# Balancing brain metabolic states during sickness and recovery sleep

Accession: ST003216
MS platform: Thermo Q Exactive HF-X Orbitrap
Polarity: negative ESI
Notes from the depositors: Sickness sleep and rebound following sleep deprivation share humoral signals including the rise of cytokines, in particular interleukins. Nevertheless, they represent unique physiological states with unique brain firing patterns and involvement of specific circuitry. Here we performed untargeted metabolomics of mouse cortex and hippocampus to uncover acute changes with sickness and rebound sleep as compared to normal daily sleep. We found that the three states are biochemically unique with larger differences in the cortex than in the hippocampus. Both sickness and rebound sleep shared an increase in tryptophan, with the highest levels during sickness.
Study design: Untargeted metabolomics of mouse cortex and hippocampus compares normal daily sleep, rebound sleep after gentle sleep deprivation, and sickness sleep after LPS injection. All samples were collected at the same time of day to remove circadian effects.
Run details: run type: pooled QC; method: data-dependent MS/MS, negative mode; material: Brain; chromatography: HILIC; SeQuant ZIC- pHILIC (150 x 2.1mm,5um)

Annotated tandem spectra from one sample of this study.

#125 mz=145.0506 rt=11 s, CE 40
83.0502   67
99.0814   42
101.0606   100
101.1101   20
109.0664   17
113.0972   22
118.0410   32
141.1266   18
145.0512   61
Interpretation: Composition C6H9O4-; not identified further. Likely class: Fatty Acyls.
Peak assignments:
  83.0502 = C5H7O-
  101.0606 = C5H9O2-
  145.0512 = precursor

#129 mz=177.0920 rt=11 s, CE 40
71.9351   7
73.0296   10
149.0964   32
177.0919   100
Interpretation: Likely formula C11H14O2 ([M-H]-, ion C11H13O2-).
Peak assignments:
  73.0296 = C3H5O2-
  149.0964 = C10H13O-
  177.0919 = precursor

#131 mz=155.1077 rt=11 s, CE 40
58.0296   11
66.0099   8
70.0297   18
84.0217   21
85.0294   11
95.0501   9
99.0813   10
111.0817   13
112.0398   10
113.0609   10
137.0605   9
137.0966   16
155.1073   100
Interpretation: Likely formula C9H16O2 ([M-H]-, ion C9H15O2-).
Peak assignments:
  85.0294 = C4H5O2-
  95.0501 = C6H7O-
  99.0813 = C6H11O-
  111.0817 = C7H11O-
  113.0609 = C6H9O2-
  137.0966 = C9H13O-
  155.1073 = precursor

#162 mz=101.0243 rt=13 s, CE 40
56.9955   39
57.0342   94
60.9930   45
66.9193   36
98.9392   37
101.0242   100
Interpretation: Composition C4H5O3-; not identified further.
Peak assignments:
  57.0342 = C3H5O-
  60.9930 = CHO3-
  101.0242 = precursor

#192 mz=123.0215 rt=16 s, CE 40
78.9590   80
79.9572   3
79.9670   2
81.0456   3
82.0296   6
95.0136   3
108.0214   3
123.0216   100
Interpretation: Likely formula C3H9O3P ([M-H]-, ion C3H8O3P-). Likely class: Organic phosphonic acids and derivatives.
Ranked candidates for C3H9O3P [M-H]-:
  0.28 propylphosphonic acid, CCCP(=O)(O)O
  0.09 propan-2-ylphosphonic acid, CC(C)P(=O)(O)O
  0.63 something else
Peak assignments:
  78.9590 = O3P-
  123.0216 = precursor

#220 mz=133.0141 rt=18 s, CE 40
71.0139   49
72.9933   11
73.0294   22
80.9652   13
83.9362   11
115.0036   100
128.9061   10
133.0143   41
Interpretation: Composition C4H5O5-; not identified further.
Peak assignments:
  71.0139 = C3H3O2-
  72.9933 = C2HO3-
  115.0036 = C4H3O4-
  133.0143 = precursor

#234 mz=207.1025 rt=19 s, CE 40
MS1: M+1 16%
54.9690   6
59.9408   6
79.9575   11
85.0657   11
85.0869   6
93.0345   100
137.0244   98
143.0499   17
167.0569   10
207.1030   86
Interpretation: Likely formula C12H16O3 ([M-H]-, ion C12H15O3-). Likely class: Benzene and substituted derivatives.
Ranked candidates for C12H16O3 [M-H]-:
  0.32 Isoamyl salicylate, CC(C)CCOC(=O)c1ccccc1O
  0.21 Amyl salicylate, CCCCCOC(=O)c1ccccc1O
  0.04 2-methylbutyl 2-hydroxybenzoate, CCC(C)COC(=O)c1ccccc1O
  0.43 something else
Peak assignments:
  85.0657 = C5H9O-
  93.0345 = C6H5O-
  137.0244 = C7H5O3-
  143.0499 = C10H7O-
  207.1030 = precursor

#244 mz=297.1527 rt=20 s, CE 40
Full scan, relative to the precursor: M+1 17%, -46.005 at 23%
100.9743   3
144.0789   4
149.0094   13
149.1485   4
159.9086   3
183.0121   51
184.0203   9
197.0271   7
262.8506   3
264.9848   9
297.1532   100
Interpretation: Composition C16H25O3S-; not identified further. Likely class: Benzene and substituted derivatives.
Peak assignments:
  183.0121 = C8H7O3S-
  184.0203 = C8H8O3S-•
  197.0271 = C9H9O3S-
  297.1532 = precursor

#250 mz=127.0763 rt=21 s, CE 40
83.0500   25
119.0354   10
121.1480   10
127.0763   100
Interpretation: Likely formula C7H12O2 ([M-H]-, ion C7H11O2-).
Ranked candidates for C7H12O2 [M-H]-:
  0.18 2-heptenoic acid, CCCCC=CC(=O)O
  0.16 Cyclohexanecarboxylic acid, O=C(O)C1CCCCC1
  0.08 3-Methyl-2-hexenoic acid, CCCC(C)=CC(=O)O
  0.58 something else
Peak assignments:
  83.0500 = C5H7O-
  127.0763 = precursor

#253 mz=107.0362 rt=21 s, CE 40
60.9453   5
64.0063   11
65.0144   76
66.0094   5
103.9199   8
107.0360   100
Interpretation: Likely formula C4H4N4 ([M-H]-, ion C4H3N4-).
Peak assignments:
  64.0063 = C3N2-•
  65.0144 = C3HN2-
  107.0360 = precursor

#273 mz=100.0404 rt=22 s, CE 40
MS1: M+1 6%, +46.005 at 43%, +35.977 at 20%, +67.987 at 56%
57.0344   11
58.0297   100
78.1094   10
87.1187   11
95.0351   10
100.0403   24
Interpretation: Likely formula C4H7NO2 ([M-H]-, ion C4H6NO2-).
Ranked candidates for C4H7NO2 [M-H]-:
  0.10 C=C(O)CC(N)=O (in silico)
  0.08 Acetoacetamide, CC(=O)CC(N)=O
  0.82 something else
Peak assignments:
  57.0344 = C3H5O-
  58.0297 = C2H4NO-
  100.0403 = precursor

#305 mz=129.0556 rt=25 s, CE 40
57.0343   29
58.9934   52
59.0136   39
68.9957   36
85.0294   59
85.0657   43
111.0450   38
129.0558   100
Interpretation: Composition C6H9O3-; not identified further.
Peak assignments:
  57.0343 = C3H5O-
  59.0136 = C2H3O2-
  85.0294 = C4H5O2-
  85.0657 = C5H9O-
  111.0450 = C6H7O2-
  129.0558 = precursor

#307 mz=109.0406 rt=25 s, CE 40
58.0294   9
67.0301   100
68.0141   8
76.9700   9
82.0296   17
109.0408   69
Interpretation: Likely formula C5H6N2O ([M-H]-, ion C5H5N2O-).
Ranked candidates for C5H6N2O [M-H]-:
  0.43 N-[(Z)-2-cyanoethenyl]acetamide, CC(=O)NC=CC#N
  0.08 N-(1-cyanoethenyl)acetamide, C=C(C#N)NC(C)=O
  0.49 something else
Peak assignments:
  67.0301 = C3H3N2-
  68.0141 = C3H2NO-
  82.0296 = C4H4NO-
  109.0408 = precursor

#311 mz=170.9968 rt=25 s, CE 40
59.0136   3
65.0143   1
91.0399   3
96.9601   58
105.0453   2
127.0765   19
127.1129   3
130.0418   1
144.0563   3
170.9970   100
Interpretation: Composition C3H7O6S-; not identified further. Likely class: Organic sulfuric acids and derivatives.
Peak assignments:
  59.0136 = C2H3O2-
  91.0399 = C3H7O3-
  96.9601 = HO4S-
  170.9970 = precursor

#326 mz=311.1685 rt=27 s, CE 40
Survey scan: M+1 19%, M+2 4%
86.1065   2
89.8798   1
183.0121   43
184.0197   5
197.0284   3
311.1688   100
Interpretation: Likely formula C17H28O3S ([M-H]-, ion C17H27O3S-). Likely class: Benzene and substituted derivatives.
Ranked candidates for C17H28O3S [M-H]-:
  0.13 4-undecan-3-ylbenzenesulfonic acid, CCCCCCCCC(CC)c1ccc(S(=O)(=O)O)cc1
  0.11 4-undecan-6-ylbenzenesulfonic acid, CCCCCC(CCCCC)c1ccc(S(=O)(=O)O)cc1
  0.07 C11-LAS, CCCCCCC(CCCC)c1ccc(S(=O)(=O)O)cc1
  0.07 4-undecan-2-ylbenzenesulfonic acid, CCCCCCCCCC(C)c1ccc(S(=O)(=O)O)cc1
  0.62 something else
Peak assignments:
  183.0121 = C8H7O3S-
  184.0197 = C8H8O3S-•
  197.0284 = C9H9O3S-
  311.1688 = precursor

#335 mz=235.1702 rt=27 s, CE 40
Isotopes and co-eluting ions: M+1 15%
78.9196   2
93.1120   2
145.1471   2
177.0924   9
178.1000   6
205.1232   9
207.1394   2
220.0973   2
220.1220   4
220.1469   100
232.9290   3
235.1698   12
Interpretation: Likely formula C15H24O2 ([M-H]-, ion C15H23O2-). Likely class: Phenols.
Ranked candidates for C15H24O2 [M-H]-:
  0.30 2,6-di-tert-butyl-4-methoxyphenol, COc1cc(C(C)(C)C)c(O)c(C(C)(C)C)c1
  0.16 2,5-Di-tert-butyl-4-methoxyphenol, COc1cc(C(C)(C)C)c(O)cc1C(C)(C)C
  0.54 something else
Peak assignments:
  177.0924 = C11H13O2-
  205.1232 = C13H17O2-
  220.1469 = C14H20O2-•
  235.1698 = precursor

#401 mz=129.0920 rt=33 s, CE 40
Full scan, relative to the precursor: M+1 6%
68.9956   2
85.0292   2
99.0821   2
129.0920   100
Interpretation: Composition C7H13O2-; not identified further.
Peak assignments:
  85.0292 = C4H5O2-
  99.0821 = C6H11O-
  129.0920 = precursor

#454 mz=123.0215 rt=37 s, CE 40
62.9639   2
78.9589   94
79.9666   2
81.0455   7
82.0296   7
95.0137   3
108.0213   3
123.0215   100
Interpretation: Likely formula C3H9O3P ([M-H]-, ion C3H8O3P-). Likely class: Organic phosphonic acids and derivatives.
Ranked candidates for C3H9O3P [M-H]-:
  0.28 propylphosphonic acid, CCCP(=O)(O)O
  0.09 propan-2-ylphosphonic acid, CC(C)P(=O)(O)O
  0.63 something else
Peak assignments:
  78.9589 = O3P-
  123.0215 = precursor

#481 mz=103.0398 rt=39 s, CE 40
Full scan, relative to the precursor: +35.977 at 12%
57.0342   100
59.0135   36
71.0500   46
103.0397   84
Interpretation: Composition C4H7O3-; not identified further.
Peak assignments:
  57.0342 = C3H5O-
  59.0135 = C2H3O2-
  103.0397 = precursor

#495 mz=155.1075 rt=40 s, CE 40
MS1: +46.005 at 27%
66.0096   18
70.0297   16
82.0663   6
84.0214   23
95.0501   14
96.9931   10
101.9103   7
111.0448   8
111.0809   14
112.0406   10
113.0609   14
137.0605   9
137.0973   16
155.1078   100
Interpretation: Likely formula C9H16O2 ([M-H]-, ion C9H15O2-).
Peak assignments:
  95.0501 = C6H7O-
  111.0448 = C6H7O2-
  111.0809 = C7H11O-
  113.0609 = C6H9O2-
  137.0973 = C9H13O-
  155.1078 = precursor

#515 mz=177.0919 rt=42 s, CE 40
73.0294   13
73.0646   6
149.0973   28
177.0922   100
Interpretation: Likely formula C11H14O2 ([M-H]-, ion C11H13O2-).
Ranked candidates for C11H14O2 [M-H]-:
  0.12 4-tert-Butylbenzoic acid, CC(C)(C)c1ccc(C(=O)O)cc1
  0.03 3-tert-Butyl-2-hydroxybenzaldehyde, CC(C)(C)c1cccc(C=O)c1O
  0.85 something else
Peak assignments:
  73.0294 = C3H5O2-
  149.0973 = C10H13O-
  177.0922 = precursor

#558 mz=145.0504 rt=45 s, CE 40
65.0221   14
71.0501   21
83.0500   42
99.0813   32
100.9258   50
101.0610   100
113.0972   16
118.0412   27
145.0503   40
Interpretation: Composition C6H9O4-; not identified further. Likely class: Fatty Acyls.
Peak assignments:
  71.0501 = C4H7O-
  83.0500 = C5H7O-
  101.0610 = C5H9O2-
  145.0503 = precursor
